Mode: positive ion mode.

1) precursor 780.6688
250.2527 11 C17H32N+
252.2684 12 C17H34N+
264.2679 100 C18H34N+
265.2716 3
282.2786 12 C18H36NO+
354.3728 3
602.6232 5 C41H80NO+
618.6177 3
Assignment: Ion C47H90NO7+, likely [M+H-H2O]+ of C47H91NO8; structure open. Class: Sphingolipids. (p = 0.99). Retention 24.0 min.

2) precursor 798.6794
124.9997 3
184.0730 100
185.0764 7
250.2531 4 C17H32N+
264.2678 30 C18H34N+
265.2742 2
278.2813 4
282.2783 5 C18H36NO+
615.6317 2
Assignment: Lipid: HexCer 18:1;O2/23:0 (C47H91NO8, [M+H]+). Retention 24.1 min.

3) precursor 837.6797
146.9817 11 C2H5NaO4P+
614.6220 2
632.6339 2
654.6150 100
655.6190 13
778.6066 46 C44H86NNaO6P+
779.6120 7
837.6804 4 C47H95N2NaO6P+ (precursor)
Assignment: Ion C47H95N2NaO6P+, likely [M+Na]+ of C47H95N2O6P; structure open. Class: Sphingolipids. (p = 0.99). Retention 24.1 min.

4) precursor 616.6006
250.2527 15 C17H32N+
262.2524 100 C18H32N+
264.2678 2
280.2629 20 C18H34NO+
354.3725 2
Assignment: The ion is C41H78NO2+. Class: Fatty Acyls. (p = 0.99). Retention 24.2 min.

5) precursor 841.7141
184.0734 100 C5H15NO4P+
717.8144 2
780.7198 14
781.7760 69
782.7516 24
823.7957 30
Assignment: sphingomyelin; SM 44:2;O2; C49H97N2O6P; [M+H]+. Only the total of carbons and double bonds is known. Retention 24.4 min.

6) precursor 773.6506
121.1010 2
135.1166 3
184.0730 18 C5H15NO4P+
264.2679 50 C18H34N+
368.3882 2
392.3879 20 C26H50NO+
614.6218 100 C42H80NO+
632.6329 58 C42H82NO2+
712.5974 2
Assignment: The ion is C44H90N2O6P+. Class: Organic phosphoric acids and derivatives. (p = 1.00). Retention 24.4 min.

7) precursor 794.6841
252.2685 12 C17H34N+
264.2681 100 C18H34N+
265.2715 9
282.2787 12 C18H36NO+
368.3883 3
614.6232 2
616.6390 5 C42H82NO+
632.6340 3
Assignment: Ion C48H92NO7+, likely [M+H-H2O]+ of C48H93NO8; structure open. Class: Sphingolipids. (p = 0.99). Retention 24.5 min.

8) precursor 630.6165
252.2684 13 C17H34N+
264.2679 100 C18H34N+
265.2715 3
282.2786 21 C18H36NO+
612.6074 2
Assignment: The ion is C42H80NO2+. Class: Sphingolipids. (p = 1.00). Retention 24.5 min.

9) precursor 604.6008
236.2371 8 C16H30N+
250.2530 4 C17H32N+
252.2686 14 C17H34N+
264.2681 100 C18H34N+
265.2715 11
282.2788 23 C18H36NO+
283.2821 2
340.3571 3
Assignment: Cer 18:1;O2/22:0, C40H79NO3, [M+H-H2O]+; ceramide by its class-specific fragments. Retention 24.5 min.

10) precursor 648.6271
109.9798 4
224.7520 4
252.2683 9 C17H34N+
262.2525 5 C18H32N+
263.2407 6
264.2681 72 C18H34N+
280.2634 24 C18H34NO+
282.2789 24 C18H36NO+
298.2739 15 C18H36NO2+
300.2896 7 C18H38NO2+
368.3901 6
372.2403 4
418.2985 4
545.3914 4
550.7087 5
612.5941 4
630.6172 11 C42H80NO2+
648.6251 100 C42H82NO3+ (precursor)
Assignment: [M+H]+ of Cer 18:1;O2/24:1, C42H81NO3 (rule-based lipid annotation). Retention 24.5 min.

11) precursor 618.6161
236.2367 2
250.2527 7 C17H32N+
252.2684 7 C17H34N+
264.2681 61 C18H34N+
266.2838 12 C18H36N+
278.2838 100 C19H36N+
282.2785 12 C18H36NO+
296.2942 20 C19H38NO+
340.3566 2
600.6067 4
618.6211 5 C41H80NO2+ (precursor)
Assignment: Cer 41:1;O2, C41H81NO3, [M+H-H2O]+; ceramide by its class-specific fragments. Retention 24.8 min.

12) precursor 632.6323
252.2684 13 C17H34N+
264.2680 100 C18H34N+
265.2715 5
266.2836 6 C18H36N+
278.2838 55 C19H36N+
279.2870 3
282.2785 20 C18H36NO+
296.2942 11 C19H38NO+
368.3882 2
614.6226 3
632.6339 3 C42H82NO2+ (precursor)
Assignment: The ion is C42H82NO2+. Class: Sphingolipids. (p = 1.00). Retention 25.2 min.

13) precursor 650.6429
95.0850 4 C7H11+
109.1005 2 C8H13+
123.1169 3 C9H15+
184.0724 5
264.2675 16 C18H34N+
266.2826 2 C18H36N+
278.2859 2
282.2789 27 C18H36NO+
284.2944 8 C18H38NO+
300.2891 25 C18H38NO2+
328.3196 3 C20H42NO2+
334.0418 3
368.3886 8 C24H50NO+
412.4039 2
569.1141 2
614.6210 6 C42H80NO+
632.6335 38 C42H82NO2+
650.6456 100 C42H84NO3+ (precursor)
Assignment: [M+H]+ of Cer 18:1;O2/24:0, C42H83NO3 (rule-based lipid annotation). Retention 25.2 min.

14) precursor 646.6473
264.2683 8 C18H34N+
266.2840 13 C18H36N+
278.2839 100 C19H36N+
279.2873 2
296.2943 21 C19H38NO+
368.3883 3
628.6389 2
Assignment: The ion is C43H84NO2+. Class: Sphingolipids. (p = 0.99). Retention 25.6 min.

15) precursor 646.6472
250.2527 3
252.2683 13 C17H34N+
264.2679 100 C18H34N+
278.2838 7 C19H36N+
282.2785 20 C18H36NO+
292.2994 6 C20H38N+
382.4034 3
646.6505 2 C43H84NO2+ (precursor)
Assignment: Fragments are those of a ceramide. Mass fits Cer 18:1;O2/25:0, C43H85NO3, as [M+H-H2O]+. Retention 25.8 min.

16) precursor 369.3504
95.0851 8 C7H11+
109.1009 11 C8H13+
121.1010 5 C9H13+
123.1166 6 C9H15+
135.1167 14 C10H15+
147.1167 20 C11H15+
149.1324 10 C11H17+
161.1323 22 C12H17+
163.1479 6 C12H19+
175.1479 11 C13H19+
189.1636 7 C14H21+
203.1792 6 C15H23+
215.1791 8 C16H23+
233.2260 5 C17H29+
243.2104 8 C18H27+
257.2261 7 C19H29+
259.2418 8 C19H31+
369.3511 100 C27H45+ (precursor)
Assignment: The ion is C27H45+. Class: Steroids and steroid derivatives. (p = 1.00). Retention 25.8 min.

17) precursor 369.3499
95.0851 4 C7H11+
109.1009 6 C8H13+
135.1166 10 C10H15+
147.1167 12 C11H15+
149.1323 6 C11H17+
161.1322 13 C12H17+
175.1478 6 C13H19+
189.1635 5 C14H21+
203.1792 4 C15H23+
215.1792 5 C16H23+
229.1946 3 C17H25+
233.2260 4 C17H29+
243.2102 6 C18H27+
257.2260 5 C19H29+
259.2417 5 C19H31+
287.2729 4 C21H35+
327.0776 4
369.3508 100 C27H45+ (precursor)
Assignment: The ion is C27H45+. (p = 1.00). Retention 26.1 min.

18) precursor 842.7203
93.0694 12 C7H9+
95.0851 32 C7H11+
109.1009 30 C8H13+
121.1010 26 C9H13+
123.1166 17 C9H15+
135.1166 23 C10H15+
149.1323 13 C11H17+
261.2208 22 C18H29O+
263.2365 19 C18H31O+
545.4554 100 C35H61O4+
546.4588 40
547.4713 53 C35H63O4+
548.4744 23
571.4716 19 C37H63O4+
597.4864 33 C39H65O4+
598.4898 15
599.5026 33 C39H67O4+
600.5060 15
Assignment: Lipid: TG 50:5 (C53H92O6, [M+NH4]+). Retention 26.3 min.

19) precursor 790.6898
95.0851 37 C7H11+
109.1009 28 C8H13+
121.1010 23 C9H13+
123.1166 18 C9H15+
135.1167 21 C10H15+
163.1479 17 C12H19+
261.2208 17 C18H29O+
491.4091 46 C31H55O4+
493.4246 53 C31H57O4+
495.4400 100 C31H59O4+
517.4246 56 C33H57O4+
519.4402 23 C33H59O4+
545.4552 58 C35H61O4+
547.4718 18 C35H63O4+
573.4865 36 C37H65O4+
575.5023 38 C37H67O4+
601.5182 16 C39H69O4+
603.5332 19 C39H71O4+
Assignment: triacylglycerol; TG 46:3; C49H88O6; [M+NH4]+. Retention 26.3 min.

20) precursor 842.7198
93.0694 16 C7H9+
95.0851 34 C7H11+
107.0852 14 C8H11+
109.1008 23 C8H13+
121.1009 22 C9H13+
123.1165 17 C9H15+
135.1166 17 C10H15+
161.1322 12 C12H17+
163.1479 20 C12H19+
243.2101 14 C18H27+
261.2209 14 C18H29O+
263.2365 16 C18H31O+
285.2419 19 C17H33O3+
337.2731 22 C21H37O3+
545.4551 65 C35H61O4+
547.4713 100 C35H63O4+
597.4866 46 C39H65O4+
599.5024 12 C39H67O4+
Assignment: [M+NH4]+ of TG 50:5, C53H92O6 (rule-based lipid annotation). Retention 26.5 min.

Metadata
Species: Homo sapiens
MS platform: LTQ Velos ETD
Preparation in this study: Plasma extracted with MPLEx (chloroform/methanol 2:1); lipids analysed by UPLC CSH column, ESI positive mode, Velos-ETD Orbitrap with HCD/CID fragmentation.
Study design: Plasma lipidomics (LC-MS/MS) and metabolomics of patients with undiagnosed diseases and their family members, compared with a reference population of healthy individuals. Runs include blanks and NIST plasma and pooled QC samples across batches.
Material: blood plasma
Method: LC-MS/MS lipidomics, positive mode
Study: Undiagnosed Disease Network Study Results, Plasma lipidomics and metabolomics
Tags: metabolomics, lipidomics, rare disease, undiagnosed diseases, plasma
Repository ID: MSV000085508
